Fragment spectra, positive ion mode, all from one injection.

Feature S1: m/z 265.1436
265.143 598 precursor
247.133 430 C15H19O3+
233.166 135
233.117 999 C14H17O3+
229.122 117 C15H17O2+
227.092 139
219.138 184 C14H19O2+
215.107 146 C14H15O2+
209.081 134 C11H13O4+
205.172 114
205.122 462 C13H17O2+
205.086 146 C12H13O3+
191.107 149 C12H15O2+
191.070 104 C11H11O3+
189.091 211 C12H13O2+
189.032 109
187.112 347 C13H15O+
177.127 110 C12H17O+
177.091 110 C11H13O2+
173.133 120 C13H17+
173.096 136 C12H13O+
163.075 113 C10H11O2+
161.096 120 C11H13O+
159.117 232 C12H15+
159.081 129 C11H11O+
149.060 174 C9H9O2+
145.101 156 C11H13+
135.081 134 C9H11O+
133.101 120 C10H13+
131.086 148 C10H11+
121.065 129 C8H9O+
119.086 128 C9H11+
109.065 99 C7H9O+
107.086 128 C8H11+
105.070 111 C8H9+
93.070 103 C7H9+
Call: Ion formula C15H21O4+; adduct and structure open. Observed at 7.6 min.

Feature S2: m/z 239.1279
239.128 591 precursor
221.154 628
221.118 306 C13H17O3+
207.102 576 C12H15O3+
197.117 309 C11H17O3+
193.159 499
193.122 270 C12H17O2+
189.091 495 C12H13O2+
181.086 253 C10H13O3+
179.107 991 C11H15O2+
179.071 236 C10H11O3+
165.091 554 C10H13O2+
163.075 569 C10H11O2+
161.133 250 C12H17+
161.096 999 C11H13O+
153.091 264 C9H13O2+
151.112 320 C10H15O+
147.081 429 C10H11O+
137.096 448 C9H13O+
133.101 722 C10H13+
125.096 256 C8H13O+
123.081 247 C8H11O+
119.086 655 C9H11+
111.080 428 C7H11O+
109.101 442 C8H13+
109.065 215 C7H9O+
107.086 613 C8H11+
105.070 328 C8H9+
105.034 606 C7H5O+
97.065 258 C6H9O+
95.086 308 C7H11+
95.049 257 C6H7O+
93.070 306 C7H9+
91.054 253 C7H7+
83.086 548 C6H11+
81.070 235 C6H9+
Call: Ion formula C13H19O4+; adduct and structure open. Observed at 7.6 min.

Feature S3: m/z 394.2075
359.185 33
291.144 167 C13H23O7+
259.118 217 C12H19O6+
241.107 53
205.107 424 C9H17O5+
191.091 94 C8H15O5+
187.097 152 C9H15O4+
173.081 382 C8H13O4+
155.070 921 C8H11O3+
119.070 647 C5H11O3+
105.055 59 C4H9O3+
101.060 613 C5H9O2+
87.044 999 C4H7O2+
Call: Ion C17H32NO9+, likely [M+NH4]+ of C17H28O9; structure open. Observed at 7.6 min.

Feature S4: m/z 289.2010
253.180 104 C15H25O3+
239.164 288 C14H23O3+
221.154 999 C14H21O2+
203.143 79 C14H19O+
193.159 680 C13H21O+
185.132 43 C14H17+
179.143 136 C12H19O+
179.107 44
177.127 130 C12H17O+
175.148 113 C13H19+
161.133 110 C12H17+
161.096 35
155.107 37
151.075 40 C9H11O2+
137.096 64 C9H13O+
137.060 59 C8H9O2+
133.101 78 C10H13+
129.055 122 C6H9O3+
127.112 40 C8H15O+
125.060 79 C7H9O2+
123.080 69 C8H11O+
119.086 98 C9H11+
113.096 45 C7H13O+
113.060 87 C6H9O2+
111.044 57 C6H7O2+
109.101 80 C8H13+
107.085 41 C8H11+
105.070 57 C8H9+
101.060 84 C5H9O2+
99.080 68 C6H11O+
97.065 115 C6H9O+
95.086 95 C7H11+
93.070 46 C7H9+
85.101 41 C6H13+
81.070 79 C6H9+
79.054 50 C6H7+
Call: Ion C15H29O5+, likely [M+H]+ of C15H28O5; structure open. Observed at 7.6 min.

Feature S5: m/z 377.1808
359.185 35
292.199 62
259.117 45 C12H19O6+
205.107 184 C9H17O5+
191.091 45 C8H15O5+
187.097 85 C9H15O4+
173.081 212 C8H13O4+
155.070 587 C8H11O3+
119.070 544 C5H11O3+
105.055 46 C4H9O3+
101.060 584 C5H9O2+
87.044 999 C4H7O2+
Call: Ion C17H29O9+, likely [M+H]+ of C17H28O9; structure open. Class: Carboxylic acids and derivatives. Observed at 7.6 min.

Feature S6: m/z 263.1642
263.164 999 precursor
245.154 82 C16H21O2+
245.117 25
227.143 26 C16H19O+
207.102 101
203.143 98 C14H19O+
203.107 32 C13H15O2+
199.148 24 C15H19+
189.127 21 C13H17O+
189.091 94 C12H13O2+
185.133 51 C14H17+
185.096 22 C13H13O+
175.148 21 C13H19+
175.112 26 C12H15O+
173.133 21 C13H17+
163.075 35
161.132 22 C12H17+
161.096 118 C11H13O+
159.117 60 C12H15+
159.081 21
157.101 52 C12H13+
147.080 127 C10H11O+
145.101 31 C11H13+
143.086 39 C11H11+
135.080 55 C9H11O+
133.101 80 C10H13+
131.086 21 C10H11+
121.101 22 C9H13+
119.086 85 C9H11+
107.086 37 C8H11+
105.070 42 C8H9+
95.049 27
93.070 25 C7H9+
91.054 21 C7H7+
83.049 21
81.070 37 C6H9+
Call: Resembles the [M+H]+ spectrum of Damsin (C=C1C(=O)OC2C1CCC(C)C1CCC(=O)C12C, m/z 249.1485); the precursor differs by +CH2. 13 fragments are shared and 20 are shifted. Likely C16H22O3, observed as [M+H]+. The link is tentative. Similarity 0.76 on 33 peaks. Observed at 7.6 min.

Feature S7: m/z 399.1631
399.163 999 precursor
364.184 33
332.157 23
299.110 134 C12H20NaO7+
295.116 382 C13H20NaO6+
289.143 26
271.133 23
243.140 26
229.123 25 C15H17O2+
215.107 29 C14H15O2+
213.074 273 C8H14NaO5+
209.079 309 C9H14NaO4+
201.091 26 C13H13O2+
195.063 81 C8H12NaO4+
191.106 23 C12H15O2+
189.091 33 C12H13O2+
173.096 23 C12H13O+
165.091 27 C10H13O2+
161.096 29 C11H13O+
159.081 26 C11H11O+
157.101 24 C12H13+
149.096 26 C10H13O+
147.080 32 C10H11O+
145.101 26 C11H13+
135.080 29 C9H11O+
133.101 26 C10H13+
131.086 24 C10H11+
123.080 24 C8H11O+
119.086 34 C9H11+
109.065 38 C7H9O+
107.086 30 C8H11+
105.070 30 C8H9+
95.086 30 C7H11+
95.049 26 C6H7O+
93.070 32 C7H9+
81.070 27 C6H9+
Call: Ion C17H28NaO9+, likely [M+Na]+ of C17H28O9; structure open. Observed at 7.6 min.
Structure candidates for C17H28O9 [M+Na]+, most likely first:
- COC(=O)CC(C)OC(=O)CC(C)OC(=O)CC(C)OC(=O)CC(C)O (in silico) 0.15
- other 0.85

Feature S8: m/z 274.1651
242.139 749 C12H20NO4+
239.164 45
239.128 43 C13H19O4+
239.072 37
225.112 105 C12H17O4+
214.144 186 C11H20NO3+
207.102 132 C12H15O3+
200.201 146
197.117 38
193.086 112 C11H13O3+
189.055 36
182.090 31
179.143 34
179.107 90 C11H15O2+
175.075 71 C11H11O2+
165.091 121 C10H13O2+
161.133 47 C12H17+
160.133 407 C8H18NO2+
151.076 34
147.081 89 C10H11O+
137.133 75 C10H17+
133.101 33
133.065 41 C9H9O+
123.081 37
121.101 30
119.086 90 C9H11+
115.039 916 C5H7O3+
114.055 62 C5H8NO2+
107.085 32
105.070 60 C8H9+
100.112 999 C6H14N+
97.065 38
95.086 63 C7H11+
87.044 190 C4H7O2+
81.070 53 C6H9+
Call: Ion C13H24NO5+, likely [M+H]+ of C13H23NO5; structure open. Observed at 7.6 min.

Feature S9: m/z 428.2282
411.211 336
393.191 999 C21H29O7+
393.152 482
379.176 695 C20H27O7+
379.138 530
375.180 580 C21H27O6+
365.196 327 C20H29O6+
365.159 313
361.165 789 C20H25O6+
361.127 425
351.144 375 C18H23O7+
347.186 502 C20H27O5+
347.149 312 C19H23O6+
343.154 480 C20H23O5+
333.170 802 C19H25O5+
333.133 501 C18H21O6+
329.138 325 C19H21O5+
319.154 321 C18H23O5+
319.117 394
315.159 661 C19H23O4+
301.144 571 C18H21O4+
301.107 348
287.164 390 C18H23O3+
283.133 413 C18H19O3+
273.149 465
273.112 360
255.138 422
245.117 361
241.123 359
231.138 346 C15H19O2+
231.102 324 C14H15O3+
217.123 316 C14H17O2+
199.112 311 C14H15O+
189.091 329 C12H13O2+
173.096 331 C12H13O+
137.060 363 C8H9O2+
Call: Ion C21H34NO8+, likely [M+NH4]+ of C21H30O8; structure open. Observed at 7.7 min.

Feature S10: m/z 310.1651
310.166 61 precursor
293.139 31
278.139 223 C15H20NO4+
261.079 32
250.144 41 C14H20NO3+
246.113 561 C14H16NO3+
218.117 34
204.102 999 C12H14NO2+
176.107 127 C11H14NO+
127.075 43 C7H11O2+
82.065 31
Call: Ion formula C16H24NO5+; adduct and structure open. Observed at 7.7 min.

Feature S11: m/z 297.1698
297.171 415 precursor
279.158 481
267.160 337 C15H23O4+
265.144 398 C15H21O4+
265.108 242
247.134 462 C15H19O3+
237.111 383
233.153 258
233.117 999 C14H17O3+
229.123 285 C15H17O2+
219.138 534 C14H19O2+
219.103 295
205.122 481 C13H17O2+
205.086 409
201.127 515 C14H17O+
191.107 279 C12H15O2+
187.112 448 C13H15O+
177.127 243 C12H17O+
177.091 324 C11H13O2+
175.148 373 C13H19+
173.133 448 C13H17+
165.091 325 C10H13O2+
163.075 280 C10H11O2+
161.133 490 C12H17+
159.117 421 C12H15+
159.081 310 C11H11O+
147.117 231 C11H15+
147.080 272 C10H11O+
145.101 278 C11H13+
135.080 291 C9H11O+
133.101 466 C10H13+
131.086 291 C10H11+
121.101 257 C9H13+
119.086 434 C9H11+
107.086 283 C8H11+
83.049 268 C5H7O+
Call: Ion C16H25O5+, likely [M+H]+ of C16H24O5; structure open. Observed at 7.7 min.

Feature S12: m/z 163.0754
163.076 403 precursor
131.049 70 C9H7O+
121.065 70 C8H9O+
107.086 34
105.070 134 C8H9+
105.034 999 C7H5O+
95.049 38
91.054 49 C7H7+
Call: Ion formula C10H11O2+; adduct and structure open. Observed at 7.7 min.

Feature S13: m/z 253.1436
253.144 35 precursor
239.128 92 C13H19O4+
235.133 35
221.117 301 C13H17O3+
203.107 157 C13H15O2+
193.122 67 C12H17O2+
175.112 206 C12H15O+
161.096 49 C11H13O+
157.101 44 C12H13+
147.117 44 C11H15+
137.060 999 C8H9O2+
133.101 42 C10H13+
125.060 122 C7H9O2+
119.086 36
111.044 35
109.065 46 C7H9O+
107.086 32
97.065 36
95.086 87 C7H11+
81.070 55 C6H9+
79.054 30
Call: Ion C14H21O4+, likely [M+H]+ of C14H20O4; structure open. Observed at 7.7 min.

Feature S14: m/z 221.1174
221.117 302 precursor
203.143 79
203.107 263 C13H15O2+
193.159 314
193.123 64 C12H17O2+
189.091 158 C12H13O2+
179.107 62 C11H15O2+
175.148 56
175.112 187 C12H15O+
163.075 48 C10H11O2+
161.132 101
161.096 765 C11H13O+
161.060 119 C10H9O2+
157.101 66 C12H13+
147.117 129 C11H15+
147.081 144 C10H11O+
143.086 87 C11H11+
137.060 999 C8H9O2+
135.080 48 C9H11O+
133.101 210 C10H13+
133.065 119 C9H9O+
125.096 63 C8H13O+
125.060 115 C7H9O2+
123.081 68 C8H11O+
121.101 59 C9H13+
119.086 191 C9H11+
109.065 125 C7H9O+
107.086 96 C8H11+
105.070 152 C8H9+
97.065 56 C6H9O+
95.086 62 C7H11+
93.070 57 C7H9+
91.054 86 C7H7+
83.049 47 C5H7O+
81.070 156 C6H9+
79.054 92 C6H7+
Call: Ion formula C13H17O3+; adduct and structure open. May be an in-source fragment of S13. Observed at 7.7 min.

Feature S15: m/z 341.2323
305.211 247 C19H29O3+
291.195 786 C18H27O3+
273.185 386 C18H25O2+
231.101 148
203.107 125
181.086 157 C10H13O3+
177.127 999 C12H17O+
175.112 484 C12H15O+
167.107 158 C10H15O2+
161.096 132 C11H13O+
157.101 198 C12H13+
153.091 165 C9H13O2+
151.112 144 C10H15O+
149.096 198 C10H13O+
137.096 246 C9H13O+
135.080 648 C9H11O+
133.101 195 C10H13+
131.086 173 C10H11+
129.055 325 C6H9O3+
123.080 203 C8H11O+
121.101 144 C9H13+
121.065 136 C8H9O+
119.086 316 C9H11+
117.070 131 C9H9+
109.065 366 C7H9O+
107.086 206 C8H11+
101.060 392 C5H9O2+
99.081 203 C6H11O+
97.065 149 C6H9O+
95.086 194 C7H11+
95.049 168 C6H7O+
93.070 455 C7H9+
91.054 137 C7H7+
89.060 233
81.070 197 C6H9+
79.054 180 C6H7+
Call: Ion formula C19H33O5+; adduct and structure open. This ion alone may not settle the call. Observed at 7.7 min.

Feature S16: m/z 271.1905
253.180 100 C15H25O3+
239.164 180 C14H23O3+
221.154 999 C14H21O2+
203.143 70 C14H19O+
193.159 549 C13H21O+
179.143 74 C12H19O+
179.107 82
177.128 198 C12H17O+
175.148 111 C13H19+
161.133 93 C12H17+
161.096 114
155.107 502 C9H15O2+
143.070 98 C7H11O3+
137.096 74 C9H13O+
137.060 96 C8H9O2+
133.101 148 C10H13+
129.055 215 C6H9O3+
127.075 278 C7H11O2+
125.060 73 C7H9O2+
123.080 89 C8H11O+
119.086 143 C9H11+
115.075 142 C6H11O2+
113.096 849 C7H13O+
113.060 69 C6H9O2+
111.044 499 C6H7O2+
109.101 96 C8H13+
109.065 75 C7H9O+
105.070 89 C8H9+
99.081 90 C6H11O+
97.065 134 C6H9O+
95.086 280 C7H11+
93.070 72 C7H9+
85.101 878 C6H13+
83.049 102 C5H7O+
81.070 200 C6H9+
79.054 73 C6H7+
Call: Ion C15H27O4+, likely [M+H]+ of C15H26O4; structure open. Observed at 7.7 min.

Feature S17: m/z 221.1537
221.154 962 precursor
203.143 190 C14H19O+
203.107 179
193.159 999 C13H21O+
189.091 180
179.107 98 C11H15O2+
177.128 915 C12H17O+
175.148 189 C13H19+
175.112 130 C12H15O+
161.133 258 C12H17+
161.096 592 C11H13O+
161.060 130
147.117 154 C11H15+
147.081 243 C10H11O+
143.086 163 C11H11+
137.096 176 C9H13O+
137.060 95 C8H9O2+
133.101 279 C10H13+
133.065 125 C9H9O+
123.081 214 C8H11O+
121.101 94 C9H13+
121.065 103 C8H9O+
119.086 330 C9H11+
109.101 92 C8H13+
109.065 93 C7H9O+
107.086 133 C8H11+
107.049 101 C7H7O+
105.070 258 C8H9+
99.081 150 C6H11O+
95.086 165 C7H11+
95.049 92 C6H7O+
93.070 147 C7H9+
91.054 151 C7H7+
83.049 101 C5H7O+
81.070 116 C6H9+
79.054 137 C6H7+
Call: Ion formula C14H21O2+; adduct and structure open. Observed at 7.8 min.

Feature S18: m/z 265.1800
265.180 850 precursor
247.169 999 C16H23O2+
247.134 36
233.117 48
219.174 374 C15H23O+
209.117 34
205.159 766 C14H21O+
205.123 155 C13H17O2+
201.164 293 C15H21+
191.107 248 C12H15O2+
187.112 58 C13H15O+
179.143 47 C12H19O+
177.091 48 C11H13O2+
173.132 52 C13H17+
173.096 57
163.112 88 C11H15O+
159.117 318 C12H15+
149.096 84 C10H13O+
147.117 43 C11H15+
145.101 376 C11H13+
135.117 37
135.081 76 C9H11O+
133.101 47 C10H13+
131.086 106 C10H11+
123.080 33
121.101 56 C9H13+
119.086 87 C9H11+
117.070 44 C9H9+
111.044 37
109.101 37
109.065 34
107.086 111 C8H11+
105.070 58 C8H9+
95.086 42 C7H11+
93.070 62 C7H9+
81.070 36
Call: Ion formula C16H25O3+; adduct and structure open. Observed at 7.8 min.

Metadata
Source given for the study: environmental samples
Mass spectrometer: Q Exactive
Study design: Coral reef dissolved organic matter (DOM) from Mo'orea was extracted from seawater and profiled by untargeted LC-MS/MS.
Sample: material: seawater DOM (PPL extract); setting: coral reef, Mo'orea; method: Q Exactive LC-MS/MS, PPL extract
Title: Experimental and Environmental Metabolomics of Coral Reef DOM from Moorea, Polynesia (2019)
